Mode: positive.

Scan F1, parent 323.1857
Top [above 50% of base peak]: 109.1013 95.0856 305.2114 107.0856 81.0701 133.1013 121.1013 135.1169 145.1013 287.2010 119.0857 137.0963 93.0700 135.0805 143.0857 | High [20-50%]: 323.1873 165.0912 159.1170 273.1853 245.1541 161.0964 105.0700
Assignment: The ion is C18H27O5+. Estimated probability 1.00. Elutes at 595 s.
Peaks: m/z 81.0701 C6H9+ | m/z 93.0700 C7H9+ | m/z 95.0856 C7H11+ | m/z 105.0700 C8H9+ | m/z 107.0856 C8H11+ | m/z 109.1013 C8H13+ | m/z 119.0857 C9H11+ | m/z 121.1013 C9H13+ | m/z 133.1013 C10H13+ | m/z 135.0805 C9H11O+ | m/z 135.1169 C10H15+ | m/z 137.0963 C9H13O+ | m/z 143.0857 C11H11+ | m/z 145.1013 C11H13+ | m/z 159.1170 C12H15+ | m/z 161.0964 C11H13O+ | m/z 165.0912 C10H13O2+ | m/z 245.1541 C16H21O2+ (loss of C2H6O3) | m/z 323.1873 C18H27O5+ (precursor)

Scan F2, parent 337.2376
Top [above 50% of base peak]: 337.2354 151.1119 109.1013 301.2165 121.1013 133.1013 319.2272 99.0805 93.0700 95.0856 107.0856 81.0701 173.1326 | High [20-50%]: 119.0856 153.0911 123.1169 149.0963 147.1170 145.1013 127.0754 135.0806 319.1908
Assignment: Unknown. Elutes at 582 s.

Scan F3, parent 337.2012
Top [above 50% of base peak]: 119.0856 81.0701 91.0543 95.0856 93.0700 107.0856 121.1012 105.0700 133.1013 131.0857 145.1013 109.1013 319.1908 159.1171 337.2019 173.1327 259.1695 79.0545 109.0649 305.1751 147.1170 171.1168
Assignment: The ion is C19H29O5+. Estimated probability 1.00. Elutes at 567 s.
Peaks: m/z 79.0545 C6H7+ | m/z 81.0701 C6H9+ | m/z 91.0543 C7H7+ | m/z 93.0700 C7H9+ | m/z 95.0856 C7H11+ | m/z 105.0700 C8H9+ | m/z 107.0856 C8H11+ | m/z 109.0649 C7H9O+ | m/z 109.1013 C8H13+ | m/z 119.0856 C9H11+ | m/z 121.1012 C9H13+ | m/z 131.0857 C10H11+ | m/z 133.1013 C10H13+ | m/z 145.1013 C11H13+ | m/z 147.1170 C11H15+ | m/z 159.1171 C12H15+ | m/z 171.1168 C13H15+ | m/z 173.1327 C13H17+ | m/z 259.1695 C17H23O2+ (loss of C2H6O3) | m/z 305.1751 C18H25O4+ (loss of CH4O) | m/z 319.1908 C19H27O4+ (loss of H2O) | m/z 337.2019 C19H29O5+ (precursor)

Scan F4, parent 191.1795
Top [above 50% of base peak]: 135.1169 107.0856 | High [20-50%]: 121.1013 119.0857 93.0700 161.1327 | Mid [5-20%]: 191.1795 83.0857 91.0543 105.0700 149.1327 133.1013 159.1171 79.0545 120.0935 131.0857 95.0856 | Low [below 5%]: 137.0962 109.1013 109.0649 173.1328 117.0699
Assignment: The ion is C14H23+. Possibly formed in the source. Estimated probability 1.00. Elutes at 583 s.
Peaks: m/z 79.0545 C6H7+ | m/z 83.0857 C6H11+ | m/z 91.0543 C7H7+ | m/z 93.0700 C7H9+ (loss of C7H14) | m/z 95.0856 C7H11+ (loss of C7H12) | m/z 105.0700 C8H9+ (loss of C6H14) | m/z 107.0856 C8H11+ (loss of C6H12) | m/z 109.1013 C8H13+ (loss of C6H10) | m/z 119.0857 C9H11+ (loss of C5H12) | m/z 121.1013 C9H13+ (loss of C5H10) | m/z 133.1013 C10H13+ (loss of C4H10) | m/z 135.1169 C10H15+ (loss of C4H8) | m/z 149.1327 C11H17+ (loss of C3H6) | m/z 161.1327 C12H17+ (loss of C2H6) | m/z 191.1795 C14H23+ (precursor)

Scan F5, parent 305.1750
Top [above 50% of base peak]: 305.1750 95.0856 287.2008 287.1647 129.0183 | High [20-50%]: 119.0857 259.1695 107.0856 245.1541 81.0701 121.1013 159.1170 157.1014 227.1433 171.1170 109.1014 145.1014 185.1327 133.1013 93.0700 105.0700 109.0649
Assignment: The ion is C18H25O4+. Estimated probability 1.00. Elutes at 571 s.
Peaks: m/z 81.0701 C6H9+ | m/z 93.0700 C7H9+ | m/z 95.0856 C7H11+ | m/z 105.0700 C8H9+ | m/z 107.0856 C8H11+ | m/z 109.0649 C7H9O+ | m/z 109.1014 C8H13+ | m/z 119.0857 C9H11+ | m/z 121.1013 C9H13+ | m/z 129.0183 C5H5O4+ | m/z 133.1013 C10H13+ | m/z 145.1014 C11H13+ | m/z 157.1014 C12H13+ | m/z 159.1170 C12H15+ | m/z 171.1170 C13H15+ | m/z 185.1327 C14H17+ | m/z 227.1433 C16H19O+ (loss of C2H6O3) | m/z 245.1541 C16H21O2+ (loss of C2H4O2) | m/z 259.1695 C17H23O2+ (loss of CH2O2) | m/z 287.1647 C18H23O3+ (loss of H2O) | m/z 305.1750 C18H25O4+ (precursor)

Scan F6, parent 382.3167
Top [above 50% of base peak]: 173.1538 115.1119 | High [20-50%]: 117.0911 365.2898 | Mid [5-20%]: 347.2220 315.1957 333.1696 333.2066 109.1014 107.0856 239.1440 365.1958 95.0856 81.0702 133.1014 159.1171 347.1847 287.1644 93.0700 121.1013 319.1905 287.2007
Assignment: C19H44NO6+; most likely C19H40O6 as [M+NH4]+. No structure assigned. Likely class: Organooxygen compounds. Estimated probability 0.99. Elutes at 588 s.
Peaks: m/z 81.0702 C6H9+ | m/z 93.0700 C7H9+ | m/z 95.0856 C7H11+ | m/z 107.0856 C8H11+ | m/z 109.1014 C8H13+ | m/z 115.1119 C7H15O+ | m/z 117.0911 C6H13O2+ | m/z 121.1013 C9H13+ | m/z 133.1014 C10H13+ | m/z 159.1171 C12H15+ | m/z 173.1538 C10H21O2+ | m/z 365.2898 C19H41O6+ (loss of NH3)

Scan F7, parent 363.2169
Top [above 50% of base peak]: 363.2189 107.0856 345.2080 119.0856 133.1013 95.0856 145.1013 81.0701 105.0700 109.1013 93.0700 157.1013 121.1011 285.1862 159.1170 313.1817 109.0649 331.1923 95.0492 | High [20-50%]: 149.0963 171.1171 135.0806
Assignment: The ion is C21H31O5+. Estimated probability 1.00. Elutes at 571 s.
Peaks: m/z 81.0701 C6H9+ | m/z 93.0700 C7H9+ | m/z 95.0492 C6H7O+ | m/z 95.0856 C7H11+ | m/z 105.0700 C8H9+ | m/z 107.0856 C8H11+ | m/z 109.0649 C7H9O+ | m/z 109.1013 C8H13+ | m/z 119.0856 C9H11+ | m/z 121.1011 C9H13+ | m/z 133.1013 C10H13+ | m/z 135.0806 C9H11O+ | m/z 145.1013 C11H13+ | m/z 149.0963 C10H13O+ | m/z 157.1013 C12H13+ | m/z 159.1170 C12H15+ | m/z 171.1171 C13H15+ | m/z 363.2189 C21H31O5+ (precursor)

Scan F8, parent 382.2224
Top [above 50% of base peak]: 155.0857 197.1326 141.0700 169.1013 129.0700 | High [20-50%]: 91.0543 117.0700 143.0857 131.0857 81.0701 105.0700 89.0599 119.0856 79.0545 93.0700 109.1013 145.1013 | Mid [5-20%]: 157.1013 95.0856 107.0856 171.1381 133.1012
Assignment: C20H32NO6+; most likely C20H28O6 as [M+NH4]+. No structure assigned. Estimated probability 0.84. Elutes at 599 s.
Peaks: m/z 79.0545 C6H7+ | m/z 81.0701 C6H9+ | m/z 89.0599 C4H9O2+ | m/z 91.0543 C7H7+ | m/z 93.0700 C7H9+ | m/z 95.0856 C7H11+ | m/z 105.0700 C8H9+ | m/z 107.0856 C8H11+ | m/z 109.1013 C8H13+ | m/z 117.0700 C9H9+ | m/z 119.0856 C9H11+ | m/z 129.0700 C10H9+ | m/z 131.0857 C10H11+ | m/z 133.1012 C10H13+ | m/z 141.0700 C11H9+ | m/z 143.0857 C11H11+ | m/z 145.1013 C11H13+ | m/z 155.0857 C12H11+ | m/z 157.1013 C12H13+ | m/z 169.1013 C13H13+ | m/z 171.1381 C10H19O2+ | m/z 197.1326 C15H17+

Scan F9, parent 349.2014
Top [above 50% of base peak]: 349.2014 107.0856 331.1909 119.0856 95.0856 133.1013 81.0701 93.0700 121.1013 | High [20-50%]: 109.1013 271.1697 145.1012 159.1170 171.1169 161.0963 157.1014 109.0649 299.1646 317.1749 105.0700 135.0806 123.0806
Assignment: The ion is C20H29O5+. Estimated probability 1.00. Elutes at 576 s.
Peaks: m/z 81.0701 C6H9+ | m/z 93.0700 C7H9+ | m/z 95.0856 C7H11+ | m/z 105.0700 C8H9+ | m/z 107.0856 C8H11+ | m/z 109.0649 C7H9O+ | m/z 109.1013 C8H13+ | m/z 119.0856 C9H11+ | m/z 121.1013 C9H13+ | m/z 123.0806 C8H11O+ | m/z 133.1013 C10H13+ | m/z 135.0806 C9H11O+ | m/z 145.1012 C11H13+ | m/z 157.1014 C12H13+ | m/z 159.1170 C12H15+ | m/z 161.0963 C11H13O+ | m/z 171.1169 C13H15+ | m/z 271.1697 C18H23O2+ (loss of C2H6O3) | m/z 299.1646 C19H23O3+ (loss of CH6O2) | m/z 317.1749 C19H25O4+ (loss of CH4O) | m/z 331.1909 C20H27O4+ (loss of H2O) | m/z 349.2014 C20H29O5+ (precursor)

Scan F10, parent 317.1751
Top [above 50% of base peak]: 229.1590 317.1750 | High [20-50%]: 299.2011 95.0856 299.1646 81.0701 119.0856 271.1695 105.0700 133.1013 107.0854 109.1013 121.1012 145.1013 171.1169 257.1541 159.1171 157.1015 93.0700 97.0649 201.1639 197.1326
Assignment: The ion is C19H25O4+. Estimated probability 1.00. Elutes at 575 s.
Peaks: m/z 81.0701 C6H9+ | m/z 93.0700 C7H9+ | m/z 95.0856 C7H11+ | m/z 97.0649 C6H9O+ | m/z 105.0700 C8H9+ | m/z 107.0854 C8H11+ | m/z 109.1013 C8H13+ | m/z 119.0856 C9H11+ | m/z 121.1012 C9H13+ | m/z 133.1013 C10H13+ | m/z 145.1013 C11H13+ | m/z 157.1015 C12H13+ | m/z 159.1171 C12H15+ | m/z 171.1169 C13H15+ | m/z 197.1326 C15H17+ | m/z 201.1639 C15H21+ | m/z 229.1590 C16H21O+ (loss of C3H4O3) | m/z 257.1541 C17H21O2+ (loss of C2H4O2) | m/z 271.1695 C18H23O2+ (loss of CH2O2) | m/z 299.1646 C19H23O3+ (loss of H2O) | m/z 317.1750 C19H25O4+ (precursor)

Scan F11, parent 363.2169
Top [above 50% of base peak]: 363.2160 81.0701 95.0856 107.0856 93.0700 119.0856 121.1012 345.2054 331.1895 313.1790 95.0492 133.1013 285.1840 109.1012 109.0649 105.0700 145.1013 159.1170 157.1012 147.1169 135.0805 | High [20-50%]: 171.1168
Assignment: Level 3: related to the [M+H-H2O]+ ion of 5-[5-(acetyloxymethyl)-1,2,4a-trimethyl-7-oxo-3,4,8,8a-tetrahydro-2H-naphthalen-1-yl]-3-methylpentanoic acid, CC(=O)OCC1=CC(=O)CC2C1(C)CCC(C)C2(C)CCC(C)CC(=O)O, with +O -CH2 (+1.9793 Da). That gives C21H31O5+. Treat the relationship as a lead only. Elutes at 597 s.
Peaks: m/z 81.0701 C6H9+ | m/z 93.0700 C7H9+ | m/z 95.0492 C6H7O+ | m/z 95.0856 C7H11+ | m/z 105.0700 C8H9+ | m/z 107.0856 C8H11+ | m/z 109.0649 C7H9O+ | m/z 109.1012 C8H13+ | m/z 119.0856 C9H11+ | m/z 121.1012 C9H13+ | m/z 133.1013 C10H13+ | m/z 135.0805 C9H11O+ | m/z 145.1013 C11H13+ | m/z 147.1169 C11H15+ | m/z 157.1012 C12H13+ | m/z 159.1170 C12H15+ | m/z 171.1168 C13H15+ | m/z 363.2160 C21H31O5+ (precursor)

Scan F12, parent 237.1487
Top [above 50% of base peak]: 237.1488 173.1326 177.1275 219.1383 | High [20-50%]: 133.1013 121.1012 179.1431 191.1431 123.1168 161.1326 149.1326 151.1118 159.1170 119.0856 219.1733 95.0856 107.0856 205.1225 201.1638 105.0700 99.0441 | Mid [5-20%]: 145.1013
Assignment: The ion is C14H21O3+. Estimated probability 1.00. Elutes at 574 s.
Peaks: m/z 95.0856 C7H11+ | m/z 99.0441 C5H7O2+ | m/z 105.0700 C8H9+ | m/z 107.0856 C8H11+ | m/z 119.0856 C9H11+ | m/z 121.1012 C9H13+ | m/z 123.1168 C9H15+ | m/z 133.1013 C10H13+ | m/z 145.1013 C11H13+ (loss of C3H8O3) | m/z 149.1326 C11H17+ (loss of C3H4O3) | m/z 151.1118 C10H15O+ (loss of C4H6O2) | m/z 159.1170 C12H15+ (loss of C2H6O3) | m/z 161.1326 C12H17+ (loss of C2H4O3) | m/z 173.1326 C13H17+ (loss of CH2O2 + H2O) | m/z 177.1275 C12H17O+ (loss of C2H4O2) | m/z 179.1431 C12H19O+ (loss of C2H2O2) | m/z 191.1431 C13H19O+ (loss of CH2O2) | m/z 205.1225 C13H17O2+ (loss of CH4O) | m/z 219.1383 C14H19O2+ (loss of H2O) | m/z 237.1488 C14H21O3+ (precursor)

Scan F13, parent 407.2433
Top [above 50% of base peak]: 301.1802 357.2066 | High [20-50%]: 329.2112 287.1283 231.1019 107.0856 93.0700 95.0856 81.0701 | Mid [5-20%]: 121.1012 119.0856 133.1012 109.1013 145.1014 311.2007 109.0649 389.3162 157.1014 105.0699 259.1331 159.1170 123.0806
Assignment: C23H35O6+; most likely C23H34O6 as [M+H]+. No structure assigned. Estimated probability 0.89. Elutes at 590 s.
Peaks: m/z 81.0701 C6H9+ | m/z 93.0700 C7H9+ | m/z 95.0856 C7H11+ | m/z 105.0699 C8H9+ | m/z 107.0856 C8H11+ | m/z 109.0649 C7H9O+ | m/z 109.1013 C8H13+ | m/z 119.0856 C9H11+ | m/z 121.1012 C9H13+ | m/z 123.0806 C8H11O+ | m/z 133.1012 C10H13+ | m/z 145.1014 C11H13+ | m/z 157.1014 C12H13+ | m/z 159.1170 C12H15+ | m/z 231.1019 C14H15O3+ | m/z 259.1331 C16H19O3+ | m/z 301.1802 C19H25O3+ | m/z 311.2007 C21H27O2+ (loss of C2H8O4) | m/z 329.2112 C21H29O3+ (loss of C2H6O3) | m/z 357.2066 C22H29O4+ (loss of CH6O2)

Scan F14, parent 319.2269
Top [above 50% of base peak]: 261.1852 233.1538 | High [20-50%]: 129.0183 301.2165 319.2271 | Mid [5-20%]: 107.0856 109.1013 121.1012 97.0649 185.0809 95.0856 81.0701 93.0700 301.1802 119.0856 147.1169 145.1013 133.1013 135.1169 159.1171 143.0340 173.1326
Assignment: The ion is C20H31O3+. Estimated probability 1.00. Elutes at 597 s.
Peaks: m/z 81.0701 C6H9+ | m/z 93.0700 C7H9+ | m/z 95.0856 C7H11+ | m/z 97.0649 C6H9O+ | m/z 107.0856 C8H11+ | m/z 109.1013 C8H13+ | m/z 119.0856 C9H11+ | m/z 121.1012 C9H13+ | m/z 133.1013 C10H13+ | m/z 135.1169 C10H15+ | m/z 145.1013 C11H13+ | m/z 147.1169 C11H15+ | m/z 159.1171 C12H15+ | m/z 173.1326 C13H17+ | m/z 233.1538 C15H21O2+ (loss of C5H10O) | m/z 261.1852 C17H25O2+ (loss of C3H6O) | m/z 301.2165 C20H29O2+ (loss of H2O) | m/z 319.2271 C20H31O3+ (precursor)

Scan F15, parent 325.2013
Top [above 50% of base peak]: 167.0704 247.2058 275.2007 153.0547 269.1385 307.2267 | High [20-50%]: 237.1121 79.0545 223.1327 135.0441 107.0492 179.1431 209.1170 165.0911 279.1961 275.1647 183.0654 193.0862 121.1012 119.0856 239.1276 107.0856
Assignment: The ion is C18H29O5+. Estimated probability 0.99. Elutes at 595 s.
Peaks: m/z 79.0545 C6H7+ | m/z 107.0492 C7H7O+ | m/z 107.0856 C8H11+ | m/z 119.0856 C9H11+ | m/z 121.1012 C9H13+ | m/z 135.0441 C8H7O2+ | m/z 153.0547 C8H9O3+ | m/z 165.0911 C10H13O2+ | m/z 167.0704 C9H11O3+ | m/z 179.1431 C12H19O+ | m/z 183.0654 C9H11O4+ | m/z 193.0862 C11H13O3+ | m/z 209.1170 C12H17O3+ | m/z 223.1327 C13H19O3+ | m/z 237.1121 C13H17O4+ (loss of C5H12O) | m/z 239.1276 C13H19O4+ (loss of C5H10O) | m/z 247.2058 C17H27O+ (loss of CH2O4) | m/z 269.1385 C14H21O5+ (loss of C4H8) | m/z 275.1647 C17H23O3+ (loss of CH6O2) | m/z 279.1961 C17H27O3+ (loss of CH2O2)

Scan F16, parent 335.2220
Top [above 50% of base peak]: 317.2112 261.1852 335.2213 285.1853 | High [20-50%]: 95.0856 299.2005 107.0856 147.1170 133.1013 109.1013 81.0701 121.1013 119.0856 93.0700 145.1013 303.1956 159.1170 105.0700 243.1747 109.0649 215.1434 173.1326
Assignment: The ion is C20H31O4+. Estimated probability 1.00. Elutes at 593 s.
Peaks: m/z 81.0701 C6H9+ | m/z 93.0700 C7H9+ | m/z 95.0856 C7H11+ | m/z 105.0700 C8H9+ | m/z 107.0856 C8H11+ | m/z 109.0649 C7H9O+ | m/z 109.1013 C8H13+ | m/z 119.0856 C9H11+ | m/z 121.1013 C9H13+ | m/z 133.1013 C10H13+ | m/z 145.1013 C11H13+ | m/z 147.1170 C11H15+ | m/z 159.1170 C12H15+ | m/z 173.1326 C13H17+ | m/z 215.1434 C15H19O+ | m/z 243.1747 C17H23O+ (loss of C3H8O3) | m/z 261.1852 C17H25O2+ (loss of C3H6O2) | m/z 285.1853 C19H25O2+ (loss of CH6O2) | m/z 299.2005 C20H27O2+ (loss of 2 H2O) | m/z 303.1956 C19H27O3+ (loss of CH4O) | m/z 317.2112 C20H29O3+ (loss of H2O) | m/z 335.2213 C20H31O4+ (precursor)

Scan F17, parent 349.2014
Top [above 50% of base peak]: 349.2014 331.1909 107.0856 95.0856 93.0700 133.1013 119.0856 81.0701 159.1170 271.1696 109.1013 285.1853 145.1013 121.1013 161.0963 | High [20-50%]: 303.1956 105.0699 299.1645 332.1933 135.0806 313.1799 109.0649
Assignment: The ion is C20H29O5+. Estimated probability 1.00. Elutes at 568 s.
Peaks: m/z 81.0701 C6H9+ | m/z 93.0700 C7H9+ | m/z 95.0856 C7H11+ | m/z 105.0699 C8H9+ | m/z 107.0856 C8H11+ | m/z 109.0649 C7H9O+ | m/z 109.1013 C8H13+ | m/z 119.0856 C9H11+ | m/z 121.1013 C9H13+ | m/z 133.1013 C10H13+ | m/z 135.0806 C9H11O+ | m/z 145.1013 C11H13+ | m/z 159.1170 C12H15+ | m/z 161.0963 C11H13O+ | m/z 271.1696 C18H23O2+ (loss of C2H6O3) | m/z 285.1853 C19H25O2+ (loss of CH2O2 + H2O) | m/z 299.1645 C19H23O3+ (loss of CH6O2) | m/z 303.1956 C19H27O3+ (loss of CH2O2) | m/z 313.1799 C20H25O3+ (loss of 2 H2O) | m/z 331.1909 C20H27O4+ (loss of H2O) | m/z 349.2014 C20H29O5+ (precursor)

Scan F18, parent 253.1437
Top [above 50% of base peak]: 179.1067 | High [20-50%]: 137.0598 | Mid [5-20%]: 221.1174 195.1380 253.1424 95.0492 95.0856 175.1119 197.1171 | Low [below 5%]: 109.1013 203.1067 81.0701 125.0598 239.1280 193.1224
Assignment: C14H21O4+; most likely C14H20O4 as [M+H]+. No structure assigned. Estimated probability 0.88. Elutes at 579 s.
Peaks: m/z 95.0492 C6H7O+ | m/z 95.0856 C7H11+ | m/z 109.1013 C8H13+ | m/z 137.0598 C8H9O2+ | m/z 175.1119 C12H15O+ (loss of C2H6O3) | m/z 179.1067 C11H15O2+ (loss of C3H6O2) | m/z 195.1380 C12H19O2+ (loss of C2H2O2) | m/z 197.1171 C11H17O3+ (loss of C3H4O) | m/z 203.1067 C13H15O2+ (loss of CH6O2) | m/z 221.1174 C13H17O3+ (loss of CH4O) | m/z 253.1424 C14H21O4+ (precursor)

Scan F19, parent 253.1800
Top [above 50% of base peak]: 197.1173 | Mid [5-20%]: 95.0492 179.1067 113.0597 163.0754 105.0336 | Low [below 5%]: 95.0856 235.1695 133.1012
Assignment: C15H25O3+; most likely C15H24O3 as [M+H]+. No structure assigned. Estimated probability 0.97. Elutes at 574 s.
Peaks: m/z 95.0492 C6H7O+ | m/z 95.0856 C7H11+ | m/z 105.0336 C7H5O+ | m/z 113.0597 C6H9O2+ | m/z 179.1067 C11H15O2+ (loss of C4H10O) | m/z 197.1173 C11H17O3+ (loss of C4H8)

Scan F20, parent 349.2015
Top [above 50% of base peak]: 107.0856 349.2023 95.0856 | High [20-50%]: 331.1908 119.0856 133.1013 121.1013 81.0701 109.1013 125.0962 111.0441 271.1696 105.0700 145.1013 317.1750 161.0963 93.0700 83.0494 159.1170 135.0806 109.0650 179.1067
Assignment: The ion is C20H29O5+. Estimated probability 1.00. Elutes at 585 s.
Peaks: m/z 81.0701 C6H9+ | m/z 83.0494 C5H7O+ | m/z 93.0700 C7H9+ | m/z 95.0856 C7H11+ | m/z 105.0700 C8H9+ | m/z 107.0856 C8H11+ | m/z 109.0650 C7H9O+ | m/z 109.1013 C8H13+ | m/z 111.0441 C6H7O2+ | m/z 119.0856 C9H11+ | m/z 121.1013 C9H13+ | m/z 125.0962 C8H13O+ | m/z 133.1013 C10H13+ | m/z 135.0806 C9H11O+ | m/z 145.1013 C11H13+ | m/z 159.1170 C12H15+ | m/z 161.0963 C11H13O+ | m/z 179.1067 C11H15O2+ | m/z 271.1696 C18H23O2+ (loss of C2H6O3) | m/z 317.1750 C19H25O4+ (loss of CH4O) | m/z 331.1908 C20H27O4+ (loss of H2O) | m/z 349.2023 C20H29O5+ (precursor)

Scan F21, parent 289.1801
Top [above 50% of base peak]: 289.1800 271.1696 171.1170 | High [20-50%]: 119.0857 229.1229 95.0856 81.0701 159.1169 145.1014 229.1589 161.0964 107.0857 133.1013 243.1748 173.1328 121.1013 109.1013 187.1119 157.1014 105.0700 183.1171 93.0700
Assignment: The ion is C18H25O3+. Estimated probability 0.99. Elutes at 578 s.
Peaks: m/z 81.0701 C6H9+ | m/z 93.0700 C7H9+ | m/z 95.0856 C7H11+ | m/z 105.0700 C8H9+ | m/z 107.0857 C8H11+ | m/z 109.1013 C8H13+ | m/z 119.0857 C9H11+ | m/z 121.1013 C9H13+ | m/z 133.1013 C10H13+ | m/z 145.1014 C11H13+ | m/z 157.1014 C12H13+ | m/z 159.1169 C12H15+ | m/z 161.0964 C11H13O+ | m/z 171.1170 C13H15+ | m/z 173.1328 C13H17+ | m/z 183.1171 C14H15+ | m/z 187.1119 C13H15O+ | m/z 229.1229 C15H17O2+ (loss of C3H8O) | m/z 229.1589 C16H21O+ (loss of C2H4O2) | m/z 243.1748 C17H23O+ (loss of CH2O2) | m/z 271.1696 C18H23O2+ (loss of H2O) | m/z 289.1800 C18H25O3+ (precursor)

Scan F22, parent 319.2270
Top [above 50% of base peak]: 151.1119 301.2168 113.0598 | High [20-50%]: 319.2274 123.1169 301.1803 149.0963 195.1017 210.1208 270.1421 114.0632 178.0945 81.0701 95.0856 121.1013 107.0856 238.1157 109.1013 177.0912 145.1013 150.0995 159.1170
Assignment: The ion is C20H31O3+. Estimated probability 1.00. Elutes at 573 s.
Peaks: m/z 81.0701 C6H9+ | m/z 95.0856 C7H11+ | m/z 107.0856 C8H11+ | m/z 109.1013 C8H13+ | m/z 113.0598 C6H9O2+ | m/z 121.1013 C9H13+ | m/z 123.1169 C9H15+ | m/z 145.1013 C11H13+ | m/z 149.0963 C10H13O+ | m/z 151.1119 C10H15O+ | m/z 159.1170 C12H15+ | m/z 177.0912 C11H13O2+ | m/z 195.1017 C11H15O3+ | m/z 301.2168 C20H29O2+ (loss of H2O) | m/z 319.2274 C20H31O3+ (precursor)

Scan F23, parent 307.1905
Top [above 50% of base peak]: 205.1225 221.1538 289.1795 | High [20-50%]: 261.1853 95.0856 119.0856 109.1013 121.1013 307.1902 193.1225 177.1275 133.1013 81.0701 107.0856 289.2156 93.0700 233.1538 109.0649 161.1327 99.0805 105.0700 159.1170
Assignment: The ion is C18H27O4+. Estimated probability 0.98. Elutes at 600 s.
Peaks: m/z 81.0701 C6H9+ | m/z 93.0700 C7H9+ | m/z 95.0856 C7H11+ | m/z 99.0805 C6H11O+ | m/z 105.0700 C8H9+ | m/z 107.0856 C8H11+ | m/z 109.0649 C7H9O+ | m/z 109.1013 C8H13+ | m/z 119.0856 C9H11+ | m/z 121.1013 C9H13+ | m/z 133.1013 C10H13+ | m/z 159.1170 C12H15+ | m/z 161.1327 C12H17+ | m/z 177.1275 C12H17O+ | m/z 193.1225 C12H17O2+ | m/z 205.1225 C13H17O2+ | m/z 221.1538 C14H21O2+ (loss of C4H6O2) | m/z 233.1538 C15H21O2+ (loss of C3H6O2) | m/z 261.1853 C17H25O2+ (loss of CH2O2) | m/z 289.1795 C18H25O3+ (loss of H2O) | m/z 307.1902 C18H27O4+ (precursor)

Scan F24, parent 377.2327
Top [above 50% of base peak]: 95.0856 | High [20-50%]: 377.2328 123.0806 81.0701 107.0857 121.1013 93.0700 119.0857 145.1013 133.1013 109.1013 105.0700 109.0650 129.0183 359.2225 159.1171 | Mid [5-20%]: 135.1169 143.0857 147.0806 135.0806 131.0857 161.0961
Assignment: The ion is C22H33O5+. Estimated probability 1.00. Elutes at 595 s.
Peaks: m/z 81.0701 C6H9+ | m/z 93.0700 C7H9+ | m/z 95.0856 C7H11+ | m/z 105.0700 C8H9+ | m/z 107.0857 C8H11+ | m/z 109.0650 C7H9O+ | m/z 109.1013 C8H13+ | m/z 119.0857 C9H11+ | m/z 121.1013 C9H13+ | m/z 123.0806 C8H11O+ | m/z 129.0183 C5H5O4+ | m/z 131.0857 C10H11+ | m/z 133.1013 C10H13+ | m/z 135.0806 C9H11O+ | m/z 135.1169 C10H15+ | m/z 143.0857 C11H11+ | m/z 145.1013 C11H13+ | m/z 147.0806 C10H11O+ | m/z 159.1171 C12H15+ | m/z 161.0961 C11H13O+ | m/z 359.2225 C22H31O4+ (loss of H2O) | m/z 377.2328 C22H33O5+ (precursor)

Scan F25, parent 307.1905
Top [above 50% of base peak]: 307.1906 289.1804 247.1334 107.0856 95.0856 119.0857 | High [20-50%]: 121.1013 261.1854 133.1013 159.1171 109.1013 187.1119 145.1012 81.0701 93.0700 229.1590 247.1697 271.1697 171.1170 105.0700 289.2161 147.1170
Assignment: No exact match. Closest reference: parthenolide, C=C1C(=O)OC2C1CCC(C)=CCCC1(C)OC21 ([M+H]+ 249.1485), shifted by +58.0419 (+C3H6O). That gives C18H26O4 ([M+H]+). The scaffold is a hypothesis. Elutes at 570 s.
Peaks: m/z 81.0701 C6H9+ | m/z 93.0700 C7H9+ | m/z 95.0856 C7H11+ | m/z 105.0700 C8H9+ | m/z 107.0856 C8H11+ | m/z 109.1013 C8H13+ | m/z 119.0857 C9H11+ | m/z 121.1013 C9H13+ | m/z 133.1013 C10H13+ | m/z 145.1012 C11H13+ | m/z 147.1170 C11H15+ | m/z 159.1171 C12H15+ | m/z 171.1170 C13H15+ | m/z 187.1119 C13H15O+ | m/z 229.1590 C16H21O+ (loss of C2H6O3) | m/z 247.1334 C15H19O3+ (loss of C3H8O) | m/z 247.1697 C16H23O2+ (loss of C2H4O2) | m/z 261.1854 C17H25O2+ (loss of CH2O2) | m/z 271.1697 C18H23O2+ (loss of 2 H2O) | m/z 289.1804 C18H25O3+ (loss of H2O) | m/z 307.1906 C18H27O4+ (precursor)

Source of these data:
Source given for the study: environmental samples
Mass spectrometer: Q Exactive
Study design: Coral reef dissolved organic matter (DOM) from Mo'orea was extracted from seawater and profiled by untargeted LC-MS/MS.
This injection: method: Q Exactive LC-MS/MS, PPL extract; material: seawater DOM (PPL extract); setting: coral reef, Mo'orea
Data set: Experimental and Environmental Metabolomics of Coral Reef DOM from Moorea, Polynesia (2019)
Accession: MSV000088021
